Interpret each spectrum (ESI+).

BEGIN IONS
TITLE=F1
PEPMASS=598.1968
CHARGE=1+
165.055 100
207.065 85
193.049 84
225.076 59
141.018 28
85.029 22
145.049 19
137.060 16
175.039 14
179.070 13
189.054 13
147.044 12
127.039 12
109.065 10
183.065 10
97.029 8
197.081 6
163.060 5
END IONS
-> Ion C23H36NO17+, likely [M+NH4]+ of C23H32O17; structure open. Observed at 166 s.
Peak assignments: 225.076 C11H13O5+; 207.065 C11H11O4+; 197.081 C10H13O4+; 193.049 C10H9O4+; 189.054 C11H9O3+; 183.065 C9H11O4+; 179.070 C10H11O3+; 175.039 C10H7O3+; 165.055 C9H9O3+; 163.060 C6H11O5+; 147.044 C9H7O2+; 145.049 C6H9O4+; 141.018 C6H5O4+; 137.060 C8H9O2+; 127.039 C6H7O3+; 109.065 C7H9O+; 97.029 C5H5O2+; 85.029 C4H5O2+

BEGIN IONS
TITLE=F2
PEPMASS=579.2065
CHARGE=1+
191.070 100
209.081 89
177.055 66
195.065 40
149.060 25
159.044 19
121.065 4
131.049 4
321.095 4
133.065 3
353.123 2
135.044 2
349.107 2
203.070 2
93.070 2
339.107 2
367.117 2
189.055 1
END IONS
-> Composition C28H35O13+; not identified further. Likely class: Prenol lipids. Observed at 169 s.
Peak assignments: 209.081 C11H13O4+; 195.065 C10H11O4+; 191.070 C11H11O3+; 177.055 C10H9O3+; 159.044 C10H7O2+; 149.060 C9H9O2+; 121.065 C8H9O+

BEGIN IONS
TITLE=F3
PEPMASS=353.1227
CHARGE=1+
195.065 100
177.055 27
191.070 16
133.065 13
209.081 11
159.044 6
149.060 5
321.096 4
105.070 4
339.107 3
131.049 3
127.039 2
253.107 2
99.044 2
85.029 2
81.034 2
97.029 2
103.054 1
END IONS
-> Composition C17H21O8+; not identified further. Observed at 169 s.
Peak assignments: 321.096 C16H17O7+ loss of CH4O; 209.081 C11H13O4+ loss of C6H8O4; 195.065 C10H11O4+ loss of C7H10O4; 191.070 C11H11O3+ loss of C6H10O5; 177.055 C10H9O3+ loss of C7H12O5; 159.044 C10H7O2+ loss of C7H14O6; 149.060 C9H9O2+; 133.065 C9H9O+

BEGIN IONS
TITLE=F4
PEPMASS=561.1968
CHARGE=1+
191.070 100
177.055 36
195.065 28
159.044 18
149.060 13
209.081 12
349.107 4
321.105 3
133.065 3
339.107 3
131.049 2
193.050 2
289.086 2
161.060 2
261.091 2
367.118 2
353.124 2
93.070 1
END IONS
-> Composition C28H33O12+; not identified further. Likely class: Prenol lipids. Observed at 169 s.
Peak assignments: 209.081 C11H13O4+; 195.065 C10H11O4+; 191.070 C11H11O3+; 177.055 C10H9O3+; 159.044 C10H7O2+; 149.060 C9H9O2+

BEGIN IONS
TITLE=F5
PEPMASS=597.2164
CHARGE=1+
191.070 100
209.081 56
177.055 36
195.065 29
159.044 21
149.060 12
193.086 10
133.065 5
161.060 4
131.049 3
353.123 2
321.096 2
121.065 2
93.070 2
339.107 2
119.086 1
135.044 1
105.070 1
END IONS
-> Composition C28H37O14+; not identified further. Likely class: Prenol lipids. Observed at 170 s.
Peak assignments: 209.081 C11H13O4+; 195.065 C10H11O4+; 193.086 C11H13O3+; 191.070 C11H11O3+; 177.055 C10H9O3+; 161.060 C10H9O2+; 159.044 C10H7O2+; 149.060 C9H9O2+; 133.065 C9H9O+

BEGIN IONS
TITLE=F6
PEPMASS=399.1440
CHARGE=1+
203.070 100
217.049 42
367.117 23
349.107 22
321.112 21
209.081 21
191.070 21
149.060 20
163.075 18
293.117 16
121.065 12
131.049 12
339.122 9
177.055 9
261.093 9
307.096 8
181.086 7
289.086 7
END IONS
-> Tentative composition C22H23O7+. Observed at 170 s.
Peak assignments: 367.117 C21H19O6+ loss of CH4O; 349.107 C21H17O5+ loss of CH6O2; 339.122 C20H19O5+ loss of C2H4O2; 321.112 C20H17O4+ loss of C2H6O3; 307.096 C19H15O4+ loss of C3H8O3; 289.086 C19H13O3+ loss of C3H10O4; 217.049 C12H9O4+ loss of C10H14O3; 209.081 C11H13O4+ loss of C11H10O3; 203.070 C12H11O3+ loss of C10H12O4; 191.070 C11H11O3+; 181.086 C10H13O3+; 177.055 C10H9O3+; 163.075 C10H11O2+; 149.060 C9H9O2+; 131.049 C9H7O+; 121.065 C8H9O+

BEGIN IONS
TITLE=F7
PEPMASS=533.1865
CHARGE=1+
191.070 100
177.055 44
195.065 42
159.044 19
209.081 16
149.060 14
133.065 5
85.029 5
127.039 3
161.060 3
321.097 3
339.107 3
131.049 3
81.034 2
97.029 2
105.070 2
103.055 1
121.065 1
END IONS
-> Composition C23H33O14+; not identified further. Likely class: Prenol lipids. Observed at 171 s.
Peak assignments: 209.081 C11H13O4+; 195.065 C10H11O4+; 191.070 C11H11O3+; 177.055 C10H9O3+; 159.044 C10H7O2+; 149.060 C9H9O2+; 133.065 C9H9O+; 85.029 C4H5O2+
Ranked candidates: COC(=O)C1=COC(OC2OC(COC3OC(CO)C(O)C(O)C3O)C(O)C(O)C2O)C2C1C=CC2(C)O as [M+H-H2O]+ (in silico) (0.05); COC(=O)C1=COC(OC2OC(CO)C(O)C(O)C2O)C2C1C=CC2(C)OC1OC(CO)C(O)C(O)C1O as [M+H-H2O]+ (in silico) (0.04); COC(=O)C1=COC(OC2OC(COC(C)=O)C(O)C(O)C2O)C2C1C(OC(C)=O)CC2(C)OC(C)=O as [M+H]+ (0.03); other (0.88)

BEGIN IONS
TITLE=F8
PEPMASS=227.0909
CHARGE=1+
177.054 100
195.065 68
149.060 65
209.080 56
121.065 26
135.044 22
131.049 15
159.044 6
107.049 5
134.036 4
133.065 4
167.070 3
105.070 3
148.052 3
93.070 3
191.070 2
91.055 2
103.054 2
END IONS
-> Ion C11H15O5+, likely [M+H]+ of C11H14O5; structure open. Likely class: Prenol lipids. Observed at 171 s.
Peak assignments: 209.080 C11H13O4+ loss of H2O; 195.065 C10H11O4+ loss of CH4O; 177.054 C10H9O3+ loss of CH6O2; 159.044 C10H7O2+ loss of CH8O3; 149.060 C9H9O2+ loss of C2H6O3; 135.044 C8H7O2+ loss of C3H8O3; 133.065 C9H9O+ loss of C2H6O4; 131.049 C9H7O+ loss of C2H8O4; 121.065 C8H9O+ loss of C3H6O4; 107.049 C7H7O+ loss of C4H8O4
Ranked candidates for C11H14O5 [M+H]+: Genipin, COC(=O)C1=COC(O)C2C(CO)=CCC12 (0.30); COC1OC=C(C(=O)O)C2CC=C(CO)C12 (0.06); COC(=O)C1=COC(O)C2C(C)C(=O)CC12 (in silico) (0.05); COC(=O)C1=COC2(O)OCC3CCC1C32 (0.05); COC(=O)C1=COC2OCC3C(O)CC1C23 (0.05); other (0.49)

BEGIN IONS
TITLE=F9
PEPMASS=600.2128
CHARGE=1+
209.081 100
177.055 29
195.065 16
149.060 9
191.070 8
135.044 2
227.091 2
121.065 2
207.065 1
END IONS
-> Composition C23H38NO17+; not identified further. Likely class: Prenol lipids. Observed at 175 s.
Peak assignments: 209.081 C11H13O4+; 195.065 C10H11O4+; 191.070 C11H11O3+; 177.055 C10H9O3+; 149.060 C9H9O2+

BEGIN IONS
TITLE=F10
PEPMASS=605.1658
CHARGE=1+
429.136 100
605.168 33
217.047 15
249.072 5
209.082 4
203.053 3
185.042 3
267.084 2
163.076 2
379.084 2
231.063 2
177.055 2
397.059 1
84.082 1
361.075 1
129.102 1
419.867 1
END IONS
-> Ion C23H34NaO17+, likely [M+Na]+ of C23H34O17; structure open. Observed at 175 s.
Peak assignments: 605.168 precursor; 429.136 C17H26NaO11+ loss of C6H8O6; 217.047 C10H10NaO4+; 209.082 C11H13O4+

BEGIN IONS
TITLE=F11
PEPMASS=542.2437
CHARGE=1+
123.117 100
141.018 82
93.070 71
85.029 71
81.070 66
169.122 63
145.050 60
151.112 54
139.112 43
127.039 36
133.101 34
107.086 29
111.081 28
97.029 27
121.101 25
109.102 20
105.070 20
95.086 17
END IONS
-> Ion C22H40NO14+, likely [M+NH4]+ of C22H36O14; structure open. Observed at 177 s.
Peak assignments: 169.122 C10H17O2+; 151.112 C10H15O+; 145.050 C6H9O4+; 141.018 C6H5O4+; 139.112 C9H15O+; 133.101 C10H13+; 127.039 C6H7O3+; 123.117 C9H15+; 121.101 C9H13+; 111.081 C7H11O+; 109.102 C8H13+; 107.086 C8H11+; 105.070 C8H9+; 97.029 C5H5O2+; 95.086 C7H11+; 93.070 C7H9+; 85.029 C4H5O2+; 81.070 C6H9+

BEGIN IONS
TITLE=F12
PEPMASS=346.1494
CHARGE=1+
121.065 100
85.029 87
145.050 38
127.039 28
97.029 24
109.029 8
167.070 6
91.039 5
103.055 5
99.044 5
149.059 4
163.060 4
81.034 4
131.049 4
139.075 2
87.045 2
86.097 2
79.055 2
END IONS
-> Ion C15H24NO8+, likely [M+NH4]+ of C15H20O8; structure open. Observed at 179 s.
Peak assignments: 167.070 C9H11O3+ loss of C6H13NO5; 145.050 C6H9O4+; 127.039 C6H7O3+; 121.065 C8H9O+; 109.029 C6H5O2+; 103.055 C8H7+; 99.044 C5H7O2+; 97.029 C5H5O2+; 91.039 C3H7O3+; 85.029 C4H5O2+
Ranked candidates for C15H20O8 [M+NH4]+: 3-phenyllactyl-glucose, O=C(OC1OC(CO)C(O)C(O)C1O)C(O)Cc1ccccc1 (0.14); O=C(O)C(Cc1ccccc1)OC1OC(CO)C(O)C(O)C1O (in silico) (0.06); O=C(O)C(COC1OC(CO)C(O)C(O)C1O)c1ccccc1 (0.03); other (0.77)

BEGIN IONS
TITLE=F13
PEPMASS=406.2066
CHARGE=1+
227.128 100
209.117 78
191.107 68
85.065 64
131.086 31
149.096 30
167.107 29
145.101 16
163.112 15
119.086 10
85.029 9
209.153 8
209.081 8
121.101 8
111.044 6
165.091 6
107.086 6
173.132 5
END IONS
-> Tentative: 12:4+3O fatty acyl hexoside (C18H28O9, [M+NH4]+), O=C(O)CC1CCC(=O)C1CC=CCCOC1OC(CO)C(O)C(O)C1O, or a close isomer. Compound class: Lipids and lipid-like molecules > Fatty Acyls. Observed at 180 s.
Peak assignments: 227.128 C12H19O4+ loss of C6H13NO5; 209.117 C12H17O3+ loss of C6H15NO6; 191.107 C12H15O2+; 167.107 C10H15O2+; 165.091 C10H13O2+; 163.112 C11H15O+; 149.096 C10H13O+; 145.101 C11H13+; 131.086 C10H11+; 121.101 C9H13+; 119.086 C9H11+; 111.044 C6H7O2+; 107.086 C8H11+; 85.065 C5H9O+; 85.029 C4H5O2+

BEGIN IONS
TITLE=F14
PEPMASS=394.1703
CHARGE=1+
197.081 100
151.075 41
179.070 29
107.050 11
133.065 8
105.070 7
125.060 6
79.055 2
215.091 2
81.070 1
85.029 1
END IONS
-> Level 4: C16H24O10 | [M+NH4]+. Observed at 180 s.
Peak assignments: 197.081 C10H13O4+ loss of C6H15NO6; 179.070 C10H11O3+; 151.075 C9H11O2+; 133.065 C9H9O+; 125.060 C7H9O2+; 107.050 C7H7O+; 105.070 C8H9+

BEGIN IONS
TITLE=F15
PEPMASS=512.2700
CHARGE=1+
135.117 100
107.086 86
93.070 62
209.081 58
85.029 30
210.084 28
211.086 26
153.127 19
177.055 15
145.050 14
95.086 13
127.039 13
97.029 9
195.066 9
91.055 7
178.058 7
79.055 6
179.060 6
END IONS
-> Ion C22H42NO12+, likely [M+NH4]+ of C22H38O12; structure open. Likely class: Prenol lipids. Observed at 182 s.
Peak assignments: 209.081 C11H13O4+; 195.066 C10H11O4+; 177.055 C10H9O3+; 153.127 C10H17O+; 145.050 C6H9O4+; 135.117 C10H15+; 127.039 C6H7O3+; 107.086 C8H11+; 97.029 C5H5O2+; 95.086 C7H11+; 93.070 C7H9+; 91.055 C7H7+; 85.029 C4H5O2+; 79.055 C6H7+

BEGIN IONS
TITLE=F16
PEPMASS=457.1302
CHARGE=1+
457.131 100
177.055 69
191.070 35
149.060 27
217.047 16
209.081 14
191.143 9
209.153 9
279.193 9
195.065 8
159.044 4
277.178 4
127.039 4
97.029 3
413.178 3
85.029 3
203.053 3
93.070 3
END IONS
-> Ion C18H26NaO12+, likely [M+Na]+ of C18H26O12; structure open. Likely class: Prenol lipids. Observed at 182 s.
Peak assignments: 457.131 precursor; 217.047 C10H10NaO4+; 209.153 C13H21O2+; 209.081 C11H13O4+; 203.053 C6H12NaO6+; 195.065 C10H11O4+; 191.143 C13H19O+; 191.070 C11H11O3+; 177.055 C10H9O3+; 159.044 C10H7O2+; 149.060 C9H9O2+; 127.039 C6H7O3+; 97.029 C5H5O2+; 93.070 C7H9+; 85.029 C4H5O2+

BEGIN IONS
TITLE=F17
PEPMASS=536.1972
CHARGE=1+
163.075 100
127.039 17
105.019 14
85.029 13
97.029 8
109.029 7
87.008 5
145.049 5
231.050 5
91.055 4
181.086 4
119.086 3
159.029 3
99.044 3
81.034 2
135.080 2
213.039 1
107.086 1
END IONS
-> Ion C22H34NO14+, likely [M+NH4]+ of C22H30O14; structure open. Observed at 183 s.
Peak assignments: 231.050 C9H11O7+; 163.075 C10H11O2+; 145.049 C6H9O4+; 127.039 C6H7O3+; 109.029 C6H5O2+; 105.019 C3H5O4+; 97.029 C5H5O2+; 87.008 C3H3O3+; 85.029 C4H5O2+

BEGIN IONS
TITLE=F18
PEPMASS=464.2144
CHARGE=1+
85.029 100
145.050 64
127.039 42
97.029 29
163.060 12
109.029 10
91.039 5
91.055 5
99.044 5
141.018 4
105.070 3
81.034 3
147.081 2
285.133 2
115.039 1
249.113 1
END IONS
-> Ion C20H34NO11+, likely [M+NH4]+ of C20H30O11; structure open. Likely class: Organooxygen compounds. Observed at 183 s.
Peak assignments: 163.060 C6H11O5+; 145.050 C6H9O4+; 127.039 C6H7O3+; 109.029 C6H5O2+; 99.044 C5H7O2+; 97.029 C5H5O2+; 91.055 C7H7+; 91.039 C3H7O3+; 85.029 C4H5O2+
Ranked candidates for C20H30O11 [M+NH4]+: OCC1OC(OCC2OC(OCCc3ccccc3)C(O)C(O)C2O)C(O)C(O)C1O (0.13); Phenethyl sophoroside, OCC1OC(OC2C(OCCc3ccccc3)OC(CO)C(O)C2O)C(O)C(O)C1O (0.07); other (0.80)

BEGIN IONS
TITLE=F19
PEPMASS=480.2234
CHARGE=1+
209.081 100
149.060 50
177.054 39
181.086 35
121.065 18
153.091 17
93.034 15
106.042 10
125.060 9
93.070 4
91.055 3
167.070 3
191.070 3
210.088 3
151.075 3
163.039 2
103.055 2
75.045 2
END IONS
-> Ion C24H34NO9+, likely [M+NH4]+ of C24H30O9; structure open. Observed at 183 s.
Peak assignments: 209.081 C11H13O4+; 181.086 C10H13O3+; 177.054 C10H9O3+; 153.091 C9H13O2+; 149.060 C9H9O2+; 125.060 C7H9O2+; 121.065 C8H9O+; 106.042 C7H6O+•; 93.034 C6H5O+

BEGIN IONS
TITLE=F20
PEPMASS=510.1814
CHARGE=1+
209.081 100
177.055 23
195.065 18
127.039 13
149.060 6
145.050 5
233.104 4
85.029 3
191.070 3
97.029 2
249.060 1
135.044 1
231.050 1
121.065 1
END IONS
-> Composition C20H32NO14+; not identified further. Likely class: Prenol lipids. Observed at 184 s.
Peak assignments: 209.081 C11H13O4+; 195.065 C10H11O4+; 177.055 C10H9O3+; 149.060 C9H9O2+; 145.050 C6H9O4+; 127.039 C6H7O3+

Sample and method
Organism: Stachytarpheta cayennensis
Mass spectrometer: Q Exactive
Latitude and longitude as deposited: 21.62 N, 158.02 W
Material: plant
Extract: methanol-water (4:1)
Method: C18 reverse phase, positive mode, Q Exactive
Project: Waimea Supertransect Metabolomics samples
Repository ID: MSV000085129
